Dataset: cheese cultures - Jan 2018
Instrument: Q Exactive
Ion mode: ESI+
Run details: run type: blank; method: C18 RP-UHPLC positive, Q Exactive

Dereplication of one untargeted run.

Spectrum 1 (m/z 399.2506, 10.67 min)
VERY STRONG: 57.070 [C4H9+] / 199.073 [C6H16O5P+]. STRONG: 55.055 [C4H7+] / 83.086 [C6H11+] / 101.096 [C6H13O+] / 299.161 [C12H28O6P+]. MEDIUM: 59.050 [C3H7O+] / 98.984 [H4O4P+] / 125.000 [C2H6O4P+] / 143.010 [C2H8O5P+]. WEAK: 200.077 / 399.250 [C18H40O7P+ precursor].
-> [M+H]+ of C18H39O7P: Tri(butoxyethyl)phosphate, CCCCOCCOP(=O)(OCCOCCCC)OCCOCCCC, or an isomer much like it. Likely class: Organic phosphoric acids and derivatives. Confidence 0.96.
Chance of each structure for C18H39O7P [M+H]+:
- Tri(butoxyethyl)phosphate, CCCCOCCOP(=O)(OCCOCCCC)OCCOCCCC 0.48
- not listed 0.52

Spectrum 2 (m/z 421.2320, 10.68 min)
VERY STRONG: 421.233 [C18H39NaO7P+ precursor]. STRONG: 146.982 [C2H5NaO4P+] / 321.143 [C12H27NaO6P+]. WEAK: 57.070 [C4H9+] / 71.086 [C5H11+] / 95.086 [C7H11+] / 116.139 / 184.073 [C9H12O4+•] / 203.043 [C6H13NaO4P+] / 221.055 [C6H15NaO5P+].
-> C18H39NaO7P+; most likely C18H39O7P as [M+Na]+. No structure assigned. Likely class: Organic phosphoric acids and derivatives. Confidence 0.98.

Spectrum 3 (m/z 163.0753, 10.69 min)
VERY STRONG: 105.033 [C7H5O+ loss of C3H6O]. STRONG: 113.964. MEDIUM: 72.937 / 122.071 / 123.080 / 131.974 / 136.087 / 163.075 [C10H11O2+ precursor]. WEAK: 106.037 / 107.085 [C8H11+ loss of C2O2] / 121.076 / 135.092.
-> Ion formula C10H11O2+; adduct and structure open. Confidence 0.92.
Chance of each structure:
- Benzoylacetone, CC(=O)CC(=O)c1ccccc1 as [M+H]+ 0.30
- Allyl benzoate, C=CCOC(=O)c1ccccc1 as [M+H]+ 0.06
- 2-hydroxypropyl benzoate, CC(O)COC(=O)c1ccccc1 as [M+H-H2O]+ 0.05
- 3-hydroxypropyl benzoate, O=C(OCCCO)c1ccccc1 as [M+H-H2O]+ 0.03
- not listed 0.56

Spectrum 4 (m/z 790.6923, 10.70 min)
VERY STRONG: 67.055 [C5H7+] / 81.070 [C6H9+] / 95.086 [C7H11+]. STRONG: 57.070 [C4H9+] / 69.070 [C5H9+] / 71.086 [C5H11+] / 83.086 [C6H11+] / 85.101 [C6H13+] / 97.101 [C7H13+] / 109.101 [C8H13+] / 121.101 [C9H13+] / 123.117 [C9H15+] / 135.117 [C10H15+] / 491.410 [C31H55O4+] / 493.422 [C31H57O4+]. MEDIUM: 55.055 [C4H7+] / 59.050 [C3H7O+] / 79.054 [C6H7+] / 93.070 [C7H9+] / 107.085 [C8H11+] / 111.117 [C8H15+] / 137.132 [C10H17+] / 149.133 [C11H17+] / 155.143 [C10H19O+] / 184.074 / 492.415 / 601.521 [C39H69O4+] / 605.552 [C39H73O4+]. WEAK: 82.073 / 91.055 [C7H7+] / 229.180 [C13H25O3+] / 265.253 [C18H33O+] / 339.290 [C21H39O3+] / 606.748 / 625.783 / 757.335.
-> triacylglycerol; TG 46:3; C49H88O6; [M+NH4]+. Sum composition; the individual chains are not resolved.

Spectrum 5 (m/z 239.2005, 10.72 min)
VERY STRONG: 99.044 [C5H7O2+]. STRONG: 89.060 / 127.075 [C7H11O2+] / 239.200 [C15H27O2+ precursor]. MEDIUM: 55.055 [C4H7+] / 57.070 [C4H9+] / 69.070 [C5H9+] / 71.086 [C5H11+] / 73.065 [C4H9O+] / 81.070 [C6H9+] / 83.086 [C6H11+] / 85.028 [C4H5O2+] / 85.101 [C6H13+] / 95.085 [C7H11+] / 97.065 [C6H9O+] / 101.096 [C6H13O+] / 109.101 [C8H13+] / 123.117 [C9H15+] / 133.086 / 139.112 [C9H15O+] / 155.107 [C9H15O2+ loss of C6H12] / 167.143 [C11H19O+ loss of C4H8O] / 221.190 [C15H25O+ loss of H2O]. WEAK: 67.054 [C5H7+] / 97.101 [C7H13+] / 111.117 [C8H15+].
-> Ion formula C15H27O2+; adduct and structure open. Confidence 1.00.

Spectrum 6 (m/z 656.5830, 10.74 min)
VERY STRONG: 383.316 [C23H43O4+]. STRONG: 57.070 [C4H9+] / 71.049 [C4H7O+] / 71.086 [C5H11+] / 95.085 [C7H11+] / 355.284 [C21H39O4+]. MEDIUM: 69.070 [C5H9+] / 81.070 [C6H9+] / 83.086 [C6H11+] / 85.101 [C6H13+] / 97.101 [C7H13+] / 99.080 [C6H11O+] / 109.101 [C8H13+] / 384.318 / 411.346 [C25H47O4+] / 417.701 / 551.506. WEAK: 57.910 / 67.055 [C5H7+] / 298.980.
-> C39H78NO6+; most likely C39H74O6 as [M+NH4]+. No structure assigned. Likely class: Glycerolipids. Confidence 0.98.

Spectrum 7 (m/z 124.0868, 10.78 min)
VERY STRONG: 124.087 [C6H10N3+ precursor]. WEAK: 81.070 / 82.065 [C5H8N+ loss of CH2N2] / 83.060 [C4H7N2+ loss of C2H3N] / 84.044 / 84.056 [C3H6N3+ loss of C3H4] / 107.060 [C6H7N2+ loss of NH3].
-> Ion formula C6H10N3+; adduct and structure open. Likely class: Diazines. Confidence 1.00.

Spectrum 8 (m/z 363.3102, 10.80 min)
VERY STRONG: 89.060. STRONG: 57.070 [C4H9+] / 71.086 [C5H11+] / 133.086. MEDIUM: 85.101 [C6H13+] / 195.122 [C8H19O5+]. WEAK: 107.071 [C4H11O3+] / 109.101 / 127.978 / 151.097 [C6H15O4+] / 177.112 / 195.206 / 199.970.
-> Tentative: 3,6,9,12-Tetraoxatetracosan-1-ol (C20H42O5, [M+H]+), CCCCCCCCCCCCOCCOCCOCCOCCO, or a close isomer. The spectrum does not place double bonds or branches.

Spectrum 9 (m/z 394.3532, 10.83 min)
VERY STRONG: 89.060 / 195.122 [C8H19O5+]. STRONG: 57.070 [C4H9+] / 71.086 [C5H11+] / 133.086. MEDIUM: 85.102 [C6H13+] / 157.009 / 178.103 / 179.952 / 377.330. WEAK: 53.966.
-> C21H48NO5+; most likely C21H44O5 as [M+NH4]+. No structure assigned. Likely class: Organooxygen compounds. Confidence 0.97.
Chance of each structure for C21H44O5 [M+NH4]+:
- 2-[2-[2-(2-tridecoxyethoxy)ethoxy]ethoxy]ethanol, CCCCCCCCCCCCCOCCOCCOCCOCCO 0.30
- 2-[2-[2-[2-(11-methyldodecoxy)ethoxy]ethoxy]ethoxy]ethanol, CC(C)CCCCCCCCCCOCCOCCOCCOCCO 0.05
- not listed 0.65

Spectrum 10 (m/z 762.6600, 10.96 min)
VERY STRONG: 57.070 [C4H9+] / 67.055 [C5H7+] / 81.070 [C6H9+] / 95.085 [C7H11+]. STRONG: 69.070 [C5H9+] / 71.086 [C5H11+] / 79.054 [C6H7+] / 83.086 [C6H11+] / 85.101 [C6H13+] / 93.070 [C7H9+] / 107.085 [C8H11+] / 109.101 [C8H13+] / 121.101 [C9H13+] / 135.117 [C10H15+] / 463.378 [C29H51O4+] / 465.394 [C29H53O4+] / 467.409 [C29H55O4+] / 489.394 [C31H53O4+]. MEDIUM: 55.055 [C4H7+] / 91.054 [C7H7+] / 97.101 [C7H13+] / 111.117 [C8H15+] / 119.085 [C9H11+] / 123.117 [C9H15+] / 127.112 [C8H15O+] / 133.101 [C10H13+] / 137.132 [C10H17+] / 149.133 [C11H17+] / 155.143 [C10H19O+] / 161.132 [C12H17+] / 261.220 [C18H29O+] / 466.399 / 517.423 [C33H57O4+] / 545.455 [C35H61O4+] / 573.489 [C37H65O4+] / 575.502 [C37H67O4+].
-> triacylglycerol; TG 44:3; C47H84O6; [M+NH4]+.

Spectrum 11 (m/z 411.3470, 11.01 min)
VERY STRONG: 71.086 [C5H11+] / 411.347 [C25H47O4+ precursor]. STRONG: 57.070 [C4H9+] / 85.101 [C6H13+] / 95.085 [C7H11+] / 99.081 [C6H11O+]. MEDIUM: 67.055 [C5H7+] / 69.070 [C5H9+] / 71.049 [C4H7O+] / 81.070 [C6H9+] / 83.086 [C6H11+] / 97.101 [C7H13+] / 109.101 [C8H13+] / 123.116 [C9H15+] / 239.237 [C16H31O+].
-> Ion formula C25H47O4+; adduct and structure open. Likely class: Glycerolipids. May be an in-source fragment. Confidence 1.00.

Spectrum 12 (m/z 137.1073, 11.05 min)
VERY STRONG: 137.107 [C8H13N2+ precursor]. MEDIUM: 95.060 [C5H7N2+ loss of C3H6] / 96.056 / 97.076 [C5H9N2+ loss of C3H4] / 109.076 [C6H9N2+ loss of C2H4]. WEAK: 54.034 [C3H4N+ loss of C5H9N] / 56.050 [C3H6N+ loss of C5H7N] / 67.054 [C5H7+ loss of C3H6N2] / 68.050 [C4H6N+ loss of C4H7N] / 69.045 [C3H5N2+ loss of C5H8] / 70.942 / 80.049 [C5H6N+ loss of C3H7N] / 81.070 [C6H9+ loss of C2H4N2] / 83.060 [C4H7N2+ loss of C4H6] / 88.953 / 94.065 [C6H8N+ loss of C2H5N] / 95.086 [C7H11+ loss of CH2N2] / 96.044 / 96.081 [C6H10N+ loss of C2H3N] / 97.040 / 97.065 / 110.060 / 110.071 / 110.079 / 110.096 [C7H12N+ loss of HCN] / 111.018 / 111.968 / 119.060 / 120.044 / 120.055 / 121.076 [C7H9N2+ loss of CH4] / 122.084 [C7H10N2+•].
-> Ion formula C8H13N2+; adduct and structure open. Confidence 0.98.

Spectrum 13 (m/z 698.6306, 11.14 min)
VERY STRONG: 57.070 [C4H9+] / 71.086 [C5H11+] / 81.070 [C6H9+] / 95.085 [C7H11+] / 439.379 [C27H51O4+]. STRONG: 85.101 [C6H13+] / 109.101 [C8H13+] / 155.143 [C10H19O+] / 453.394 [C28H53O4+] / 509.456 [C32H61O4+]. MEDIUM: 67.055 [C5H7+] / 69.070 [C5H9+] / 71.050 [C4H7O+] / 76.940 / 83.086 [C6H11+] / 90.976 / 97.101 [C7H13+] / 106.924 / 123.116 [C9H15+] / 137.132 [C10H17+] / 140.931 / 366.747 / 411.348 [C25H47O4+] / 425.362 [C26H49O4+] / 481.426 [C30H57O4+].
-> triacylglycerol; TG 39:0; C42H80O6; [M+NH4]+.

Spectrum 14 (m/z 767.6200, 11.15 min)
VERY STRONG: 57.070 [C4H9+] / 71.086 [C5H11+] / 81.070 [C6H9+] / 95.086 [C7H11+] / 767.613 [C47H84NaO6+ precursor]. STRONG: 67.055 [C5H7+] / 69.070 [C5H9+] / 83.086 [C6H11+] / 85.101 [C6H13+] / 93.070 [C7H9+] / 109.101 [C8H13+] / 121.101 [C9H13+] / 467.408 / 489.391. MEDIUM: 55.055 [C4H7+] / 79.055 [C6H7+] / 97.101 [C7H13+] / 105.070 [C8H9+] / 107.085 [C8H11+] / 123.117 [C9H15+] / 127.112 [C8H15O+] / 133.101 [C10H13+] / 135.117 [C10H15+] / 137.132 [C10H17+] / 155.143 [C10H19O+] / 301.213 [C18H30NaO2+] / 468.414 / 511.376 [C31H52NaO4+] / 595.472 [C37H64NaO4+]. WEAK: 91.054 [C7H7+] / 100.112 / 111.117 [C8H15+] / 119.086 [C9H11+] / 239.236 [C16H31O+] / 465.392 / 487.374 [C29H52NaO4+].
-> C47H84NaO6+; most likely C47H84O6 as [M+Na]+. No structure assigned. Likely class: Glycerolipids. Confidence 0.95.

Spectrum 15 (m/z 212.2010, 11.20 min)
VERY STRONG: 170.190 [C11H24N+ loss of C2H2O] / 212.200 [C13H26NO+ precursor]. STRONG: 60.045 [C2H6NO+] / 83.086 [C6H11+] / 97.101 [C7H13+]. MEDIUM: 55.055 [C4H7+] / 57.070 [C4H9+] / 57.980 / 69.070 [C5H9+] / 88.075 [C4H10NO+] / 137.044 / 147.969 / 171.148 / 172.086.
-> Ion formula C13H26NO+; adduct and structure open. Confidence 1.00.

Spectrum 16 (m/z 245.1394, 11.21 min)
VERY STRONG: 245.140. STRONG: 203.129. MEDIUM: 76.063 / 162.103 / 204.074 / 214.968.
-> No annotation.

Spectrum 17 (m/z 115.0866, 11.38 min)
VERY STRONG: 73.076 [C3H9N2+ loss of C2H2O]. STRONG: 56.050 [C3H6N+ loss of C2H5NO] / 59.061 [C2H7N2+ loss of C3H4O] / 74.097. MEDIUM: 70.065 [C4H8N+ loss of CH3NO] / 72.081 [C4H10N+ loss of HNCO] / 74.060 [C3H8NO+ loss of C2H3N] / 91.057 / 115.087 [C5H11N2O+ precursor]. WEAK: 57.034.
-> C5H11N2O+; most likely C5H10N2O as [M+H]+. No structure assigned. Confidence 0.96.

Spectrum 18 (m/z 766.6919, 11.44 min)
VERY STRONG: 57.070 [C4H9+] / 71.086 [C5H11+] / 81.070 [C6H9+] / 95.086 [C7H11+] / 467.409 [C29H55O4+]. STRONG: 67.055 [C5H7+] / 69.070 [C5H9+] / 83.086 [C6H11+] / 85.101 [C6H13+] / 97.101 [C7H13+] / 109.101 [C8H13+] / 493.424 [C31H57O4+] / 521.456 [C33H61O4+] / 549.485 [C35H65O4+]. MEDIUM: 55.055 [C4H7+] / 79.055 [C6H7+] / 93.070 [C7H9+] / 107.086 [C8H11+] / 111.117 [C8H15+] / 121.101 [C9H13+] / 123.117 [C9H15+] / 135.117 [C10H15+] / 137.133 [C10H17+] / 155.143 [C10H19O+] / 183.175 [C12H23O+] / 468.413 / 495.440 [C31H59O4+] / 522.458 / 577.520 [C37H69O4+]. WEAK: 96.089 / 149.133 [C11H17+] / 211.206 [C14H27O+] / 265.252 / 550.486.
-> [M+NH4]+ of TG 44:1, C47H88O6 (rule-based lipid annotation).
